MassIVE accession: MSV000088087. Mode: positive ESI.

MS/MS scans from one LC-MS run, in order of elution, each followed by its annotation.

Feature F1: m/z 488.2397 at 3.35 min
55.055 (35), 70.065 (27), 83.086 (40), 126.091 (103, C7H12NO+), 180.102 (33), 285.123 (38), 327.134 (33), 345.144 (999, C18H21N2O5+), 346.129 (26), 346.148 (201)
The ion is C25H34N3O7+. Estimated probability 0.96.

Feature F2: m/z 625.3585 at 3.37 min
91.889 (116), 126.092 (117, C7H12NO+), 301.155 (271, C17H21N2O3+), 329.150 (137, C18H21N2O4+), 343.166 (297, C19H23N2O4+), 344.173 (999, C19H24N2O4+•), 345.177 (177), 468.249 (630, C26H34N3O5+), 469.254 (238), 593.334 (335, C33H45N4O6+ (loss of CH4O))
Ion C34H49N4O7+, likely [M+H]+ of C34H48N4O7; structure open. Likely class: Tetrapyrroles and derivatives. Estimated probability 0.95.

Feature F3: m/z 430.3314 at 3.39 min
81.034 (27, C5H5O+), 100.076 (40, C5H10NO+), 128.071 (286, C6H10NO2+), 129.074 (19), 140.107 (19, C8H14NO+), 156.102 (20, C8H14NO2+), 161.133 (39, C12H17+), 255.210 (22, C19H27+), 273.221 (19, C19H29O+), 430.332 (999, C27H44NO3+ precursor)
Ion C27H44NO3+, likely [M+H]+ of C27H43NO3; structure open. Estimated probability 0.91.

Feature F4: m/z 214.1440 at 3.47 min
55.055 (128, C4H7+), 83.086 (229, C6H11+), 88.076 (112, C4H10NO+), 95.086 (89, C7H11+), 97.065 (294, C6H9O+), 100.112 (97, C6H14N+), 123.081 (669, C8H11O+ (loss of C3H9NO2)), 126.092 (999, C7H12NO+ (loss of C4H8O2)), 127.095 (98), 214.144 (396, C11H20NO3+ precursor)
The ion is C11H20NO3+. Estimated probability 0.99.

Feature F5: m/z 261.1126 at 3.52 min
90.977 (157), 91.889 (144), 105.070 (263, C8H9+), 121.065 (120, C8H9O+), 131.050 (210, C9H7O+), 132.057 (115, C9H8O+•), 145.065 (76, C10H9O+), 149.060 (999, C9H9O2+), 150.063 (114), 261.112 (213, C15H17O4+ precursor)
The ion is C15H17O4+. Estimated probability 1.00.

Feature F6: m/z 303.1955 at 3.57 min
117.070 (414, C9H9+), 159.117 (282, C12H15+), 180.102 (309), 199.149 (426, C15H19+), 227.143 (362, C16H19O+ (loss of C3H8O2)), 239.179 (593, C18H23+ (loss of CH2O2 + H2O)), 257.190 (999, C18H25O+ (loss of CH2O2)), 258.193 (294), 285.185 (527, C19H25O2+ (loss of H2O)), 303.195 (380, C19H27O3+ precursor)
The ion is C19H27O3+. Estimated probability 1.00.

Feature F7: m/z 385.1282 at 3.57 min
137.060 (999, C8H9O2+), 138.063 (80), 145.029 (218, C9H5O2+), 177.055 (584, C10H9O3+), 178.058 (100), 207.066 (62, C11H11O4+), 215.071 (49, C13H11O3+), 219.065 (95, C12H11O4+), 249.076 (72, C13H13O5+), 385.129 (42, C21H21O7+ precursor)
Ion C21H21O7+, likely [M+H]+ of C21H20O7; structure open. Estimated probability 0.97.

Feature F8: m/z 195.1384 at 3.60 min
83.930 (311), 89.060 (688), 121.101 (740, C9H13+ (loss of C3H6O2)), 125.964 (307), 131.951 (381), 135.117 (498, C10H15+ (loss of C2H4O2)), 137.096 (999, C9H13O+ (loss of C3H6O)), 149.962 (422), 172.978 (322), 177.128 (321, C12H17O+ (loss of H2O))
The ion is C12H19O2+. Estimated probability 1.00.

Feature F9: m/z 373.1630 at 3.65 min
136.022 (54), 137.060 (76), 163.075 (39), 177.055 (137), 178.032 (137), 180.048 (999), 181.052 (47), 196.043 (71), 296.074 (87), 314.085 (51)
Unknown.

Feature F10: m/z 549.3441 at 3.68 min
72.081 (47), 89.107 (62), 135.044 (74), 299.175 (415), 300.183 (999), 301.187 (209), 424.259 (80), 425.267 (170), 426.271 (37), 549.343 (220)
Not annotated.

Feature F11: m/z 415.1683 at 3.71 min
72.081 (50, C4H10N+), 137.060 (59, C8H9O2+), 150.037 (46, C8H8NS+), 178.032 (999, C9H8NOS+), 179.036 (117), 180.028 (31), 310.089 (54, C18H16NO2S+), 370.111 (47, C20H20NO4S+ (loss of C2H7N)), 375.085 (57), 415.168 (158, C22H27N2O4S+ precursor)
Formula C22H26N2O4S, ion [M+H]+. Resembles Diltiazem (CN(C)CCN1C(=O)C(OC(C)=O)C(c2ccc(OC)cc2)Sc2ccccc21) but not peak for peak; possibly an isomer.

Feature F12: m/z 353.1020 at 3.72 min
123.044 (18, C7H7O2+), 124.076 (21), 137.024 (12, C7H5O3+), 145.029 (13, C9H5O2+), 147.044 (16, C9H7O2+), 150.031 (13, C8H6O3+•), 153.055 (12, C8H9O3+), 177.055 (25, C10H9O3+), 338.078 (32, C19H14O6+•), 353.102 (999, C20H17O6+ precursor)
The ion is C20H17O6+. Estimated probability 0.95.

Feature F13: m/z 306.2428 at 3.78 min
55.055 (12, C4H7+), 57.070 (8), 69.070 (10, C5H9+), 80.050 (201, C5H6N+), 81.053 (14), 83.086 (8, C6H11+), 86.096 (10, C5H12N+), 97.101 (8), 126.128 (14, C8H16N+), 306.243 (999, C19H32NO2+ precursor)
The ion is C19H32NO2+. Estimated probability 1.00.

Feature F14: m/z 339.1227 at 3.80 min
117.034 (21, C8H5O+), 119.049 (31, C8H7O+ from *C=Cc1ccc(O)cc1), 145.029 (307, C9H5O2+), 146.032 (27), 147.044 (646, C9H7O2+ coumaroyl acylium), 148.047 (67), 177.055 (999, C10H9O3+ feruloyl acylium), 178.058 (105), 223.075 (25, C15H11O2+), 255.101 (74, C16H15O3+ (loss of C4H4O2))
[M+H]+, C20H18O5, COc1cc(C=CC(=O)CC(=O)C=Cc2ccc(O)cc2)ccc1O, Demethoxycurcumin [level 2]

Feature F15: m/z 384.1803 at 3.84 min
145.029 (173, C9H5O2+), 147.044 (444, C9H7O2+), 148.048 (49), 177.055 (999, C10H9O3+), 178.058 (100), 339.124 (21)
Ion C22H26NO5+, likely [M+NH4]+ of C22H22O5; structure open. Estimated probability 0.85.
Structure candidates for C22H22O5 [M+NH4]+, most likely first: CCC(C(=O)C=Cc1ccc(O)cc1)C(=O)C=Cc1ccc(O)c(OC)c1 (14%) | not listed (86%)

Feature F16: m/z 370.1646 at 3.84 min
137.060 (371, C8H9O2+), 145.029 (302, C9H5O2+), 161.060 (119, C10H9O2+), 175.076 (80, C11H11O2+), 177.055 (999, C10H9O3+), 178.058 (173), 253.086 (81, C16H13O3+), 285.112 (152, C17H17O4+ (loss of C4H7NO)), 286.116 (75), 370.165 (114, C21H24NO5+ precursor)
The ion is C21H24NO5+. Estimated probability 0.99.

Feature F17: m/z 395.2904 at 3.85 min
67.055 (100, C5H7+), 70.065 (999, C4H8N+), 81.070 (126, C6H9+), 87.092 (368, C4H11N2+), 88.076 (123, C4H10NO+), 330.243 (157, C21H32NO2+ (loss of CH7NO2)), 359.270 (277, C22H35N2O2+ (loss of 2 H2O)), 377.280 (281, C22H37N2O3+ (loss of H2O)), 378.284 (87), 395.291 (146, C22H39N2O4+ precursor)
Ion C22H39N2O4+, likely [M+H]+ of C22H38N2O4; structure open. Estimated probability 0.82.

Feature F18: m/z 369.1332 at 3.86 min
117.034 (25, C8H5O+), 145.029 (305, C9H5O2+), 146.032 (31), 161.060 (49, C10H9O2+), 175.076 (25), 177.055 (999, C10H9O3+), 178.058 (116), 285.112 (33)
Putatively curcumin (C21H20O6, [M+H]+): COc1cc(C=CC(=O)CC(=O)C=Cc2ccc(O)c(OC)c2)ccc1O Could also be COc1cc(C=CC(=O)C=C(O)C=Cc2ccc(O)c(OC)c2)ccc1O.

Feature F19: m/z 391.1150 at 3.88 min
57.070 (21, C4H9+), 71.086 (24, C5H11+), 149.023 (175, C8H5O3+), 150.027 (12), 167.034 (16, C8H7O4+), 391.115 (999, C21H20NaO6+ precursor)
Ion C21H20NaO6+, likely [M+Na]+ of C21H20O6; structure open. Estimated probability 0.91.
Structure candidates for C21H20O6 [M+Na]+, most likely first: curcumin, COc1cc(C=CC(=O)CC(=O)C=Cc2ccc(O)c(OC)c2)ccc1O (18%) | not listed (82%)

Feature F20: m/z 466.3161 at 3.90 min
76.040 (489, C2H6NO2+), 158.081 (293, C7H12NO3+ from *C(C)CCC(=O)NCC(=O)O), 209.133 (401, C16H17+), 213.164 (248, C16H21+), 227.143 (282, C16H19O+), 319.242 (474, C24H31+), 337.253 (800, C24H33O+), 338.256 (283), 412.285 (999, C26H38NO3+ (loss of 3 H2O)), 413.288 (298)
C26H43NO6, seen as [M+H]+. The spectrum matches glycocholic acid, C1(C(C)CCC(=O)NCC(=O)O)CCC2C3C(O)CC4CC(O)CCC4(C)C3CC(O)C12C (MSI level 2).

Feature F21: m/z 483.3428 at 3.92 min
76.040 (273, C2H6NO2+), 158.081 (207, C7H12NO3+), 209.133 (276, C16H17+), 227.143 (185, C16H19O+), 319.242 (302, C24H31+), 337.253 (493, C24H33O+), 338.256 (157), 412.285 (999, C26H38NO3+ (loss of H9NO3)), 413.287 (317), 430.295 (396, C26H40NO4+ (loss of 2 H2O + NH3))
Level 3: C26H43NO6 | [M+NH4]+ | glycocholic acid or isomer | CC(CCC(=O)NCC(=O)O)C1CCC2C3C(O)CC4CC(O)CCC4(C)C3CC(O)C12C

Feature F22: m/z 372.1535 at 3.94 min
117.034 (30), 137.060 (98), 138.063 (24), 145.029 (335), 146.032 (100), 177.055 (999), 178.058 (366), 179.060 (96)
No annotation.

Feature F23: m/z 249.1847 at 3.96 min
81.070 (438, C6H9+), 93.070 (590, C7H9+), 107.086 (741, C8H11+), 119.086 (301, C9H11+), 121.101 (801, C9H13+), 133.102 (307, C10H13+), 135.117 (626, C10H15+), 137.096 (270, C9H13O+), 222.022 (365), 249.185 (999, C16H25O2+ precursor)
The ion is C16H25O2+. Estimated probability 1.00.

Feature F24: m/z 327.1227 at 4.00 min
137.060 (406, C8H9O2+), 143.049 (84, C10H7O+), 145.029 (366, C9H5O2+), 161.060 (59, C10H9O2+), 171.044 (66, C11H7O2+), 175.076 (97, C11H11O2+), 177.055 (556, C10H9O3+), 203.071 (402, C12H11O3+), 277.086 (81, C18H13O3+ (loss of CH6O2)), 327.123 (999, C19H19O5+ precursor)
The ion is C19H19O5+. Likely class: Cinnamic acids and derivatives. Estimated probability 1.00.

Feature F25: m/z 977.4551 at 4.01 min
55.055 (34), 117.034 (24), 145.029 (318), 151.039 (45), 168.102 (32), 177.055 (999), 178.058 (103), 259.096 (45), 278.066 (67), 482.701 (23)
Unknown.

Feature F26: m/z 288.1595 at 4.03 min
69.070 (44, C5H9+), 86.097 (78, C5H12N+), 90.977 (248), 112.076 (64, C6H10NO+), 137.060 (180, C8H9O2+), 203.071 (999, C12H11O3+ (loss of C5H11N)), 204.074 (121), 220.935 (56), 226.180 (61), 288.159 (579, C17H22NO3+ precursor)
The ion is C17H22NO3+. Estimated probability 1.00.

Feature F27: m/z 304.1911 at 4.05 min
69.070 (127, C5H9+), 86.096 (999, C5H12N+), 90.977 (533), 112.076 (231, C6H10NO+), 123.044 (345, C7H7O2+), 180.102 (332, C10H14NO2+), 201.091 (112, C13H13O2+), 243.150 (97), 287.139 (99), 304.192 (307, C18H26NO3+ precursor)
The ion is C18H26NO3+. Estimated probability 1.00.

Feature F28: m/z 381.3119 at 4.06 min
72.081 (487, C4H10N+), 151.076 (113, C9H11O2+), 163.076 (132, C10H11O2+), 177.055 (157, C10H9O3+), 275.201 (149), 292.227 (191, C18H30NO2+ (loss of C4H11NO)), 346.274 (378, C22H36NO2+ (loss of H2O + NH3)), 363.300 (999, C22H39N2O2+ (loss of H2O)), 364.304 (309), 381.311 (360, C22H41N2O3+ precursor)
Ion C22H41N2O3+, likely [M+H]+ of C22H40N2O3; structure open. Estimated probability 0.92.

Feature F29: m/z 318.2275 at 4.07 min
81.070 (340, C6H9+), 95.085 (404, C7H11+), 109.101 (391, C8H13+), 135.117 (331, C10H15+), 139.076 (268, C8H11O2+), 201.164 (687, C15H21+), 219.174 (548, C15H23O+ (loss of CH9NO4)), 237.185 (999, C15H25O2+ (loss of CH7NO3)), 265.180 (319, C16H25O3+ (loss of 2 H2O + NH3)), 283.191 (225, C16H27O4+ (loss of H2O + NH3))
Ion C16H32NO5+, likely [M+NH4]+ of C16H28O5; structure open. Estimated probability 0.97.

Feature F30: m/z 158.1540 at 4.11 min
57.070 (82, C4H9+), 72.081 (47, C4H10N+ (loss of C5H10O)), 90.977 (35), 97.008 (52), 98.097 (22, C6H12N+ (loss of C3H8O)), 102.091 (352, C5H12NO+ (loss of C4H8)), 106.992 (106), 113.964 (25), 125.003 (133), 158.154 (999, C9H20NO+ precursor)
The ion is C9H20NO+. Estimated probability 1.00.

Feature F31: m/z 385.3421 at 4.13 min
72.081 (619, C4H10N+), 81.070 (175, C6H9+), 95.086 (247, C7H11+), 135.117 (191, C10H15+), 177.055 (176), 350.306 (731, C22H40NO2+ (loss of H2O + NH3)), 351.309 (214), 367.332 (999, C22H43N2O2+ (loss of H2O)), 368.334 (267), 385.342 (262, C22H45N2O3+ precursor)
Ion C22H45N2O3+, likely [M+H]+ of C22H44N2O3; structure open. Estimated probability 0.93.

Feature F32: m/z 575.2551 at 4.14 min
108.045 (117, C6H6NO+), 250.103 (748, C17H13FN+), 251.106 (120), 276.118 (216, C19H15FN+), 292.150 (318, C20H19FN+), 362.155 (80), 380.166 (114), 422.212 (123), 440.223 (999), 441.227 (260)
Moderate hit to para-Hydroxyatorvastatin, CC(C)c1c(C(=O)Nc2ccc(O)cc2)c(-c2ccccc2)c(-c2ccc(F)cc2)n1CCC(O)CC(O)CC(=O)O; C33H35FN2O6 as [M+H]+. The formula is firmer than the structure. Could also be ortho-Hydroxyatorvastatin (CC(C)c1c(C(=O)Nc2ccccc2O)c(-c2ccccc2)c(-c2ccc(F)cc2)n1CCC(O)CC(O)CC(=O)O).

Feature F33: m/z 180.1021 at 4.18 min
111.968 (265), 112.967 (48), 120.081 (122, C8H10N+ (loss of C2H4O2)), 121.089 (65, C8H11N+•), 123.081 (281, C8H11O+ (loss of C2H3NO)), 129.979 (80), 135.117 (55), 138.092 (137, C8H12NO+ (loss of C2H2O)), 157.974 (58), 180.102 (999, C10H14NO2+ precursor)
The ion is C10H14NO2+. Estimated probability 1.00.

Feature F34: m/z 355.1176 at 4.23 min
90.977 (47), 117.034 (41, C8H5O+), 137.060 (68), 145.029 (391, C9H5O2+), 146.032 (42), 177.055 (999, C10H9O3+), 178.058 (111), 203.071 (61), 231.065 (98), 259.097 (126)
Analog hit: 4-Caffeoyl-5-feruloylquinic acid | COc1cc(C=CC(=O)OC2CC(O)(C(=O)O)CC(O)C2OC(=O)C=Cc2ccc(O)c(O)c2)ccc1O | [M+H]+ | delta -176.0321 | -C6H8O6. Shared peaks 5, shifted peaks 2. Ion C20H19O6+, neutral C20H18O6. Treat the relationship as a lead only.

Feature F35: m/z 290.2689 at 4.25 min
56.050 (49, C3H6N+), 58.066 (34, C3H8N+), 74.060 (74, C3H8NO+), 88.076 (54, C4H10NO+), 118.086 (29, C5H12NO2+), 122.081 (63, C4H12NO3+), 242.248 (302, C15H32NO+ (loss of CH4O2)), 243.251 (33), 250.178 (33), 290.269 (999, C16H36NO3+ precursor)
Ion C16H36NO3+, likely [M+H]+ of C16H35NO3; structure open. Likely class: Organonitrogen compounds. Estimated probability 0.88.
Structure candidates for C16H35NO3 [M+H]+, most likely first: N,N-bis(2-hydroxyethyl)dodecan-1-amine oxide, CCCCCCCCCCCC[N+]([O-])(CCO)CCO (49%) | not listed (51%)

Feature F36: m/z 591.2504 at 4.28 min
91.054 (119, C7H7+), 109.045 (325, C7H6F+), 266.098 (126, C17H13FNO+), 292.077 (267), 294.129 (255), 296.144 (142), 308.145 (999), 309.148 (187), 438.207 (410), 439.211 (132)
Ion C33H36FN2O7+, likely [M+H]+ of C33H35FN2O7; structure open. Estimated probability 0.96.

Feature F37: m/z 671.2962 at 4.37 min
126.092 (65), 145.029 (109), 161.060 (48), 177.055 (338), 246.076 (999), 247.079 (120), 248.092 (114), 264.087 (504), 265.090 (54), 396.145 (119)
No confident match or formula.

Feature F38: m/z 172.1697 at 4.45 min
88.076 (184, C4H10NO+ (loss of C6H12)), 89.071 (171), 100.112 (856, C6H14N+ (loss of C4H8O)), 102.091 (108, C5H12NO+ (loss of C5H10)), 113.107 (133), 122.019 (128), 128.144 (137, C8H18N+ (loss of C2H4O)), 142.147 (404), 150.014 (315), 172.170 (999, C10H22NO+ precursor)
Ion C10H22NO+, likely [M+H]+ of C10H21NO; structure open. Estimated probability 0.94.
Structure candidates for C10H21NO [M+H]+, most likely first: N,N-Dimethyloctanamide, CCCCCCCC(=O)N(C)C (8%) | N-pentylpentanamide, CCCCCNC(=O)CCCC (5%) | Decanamide, CCCCCCCCCC(N)=O (5%) | not listed (82%)
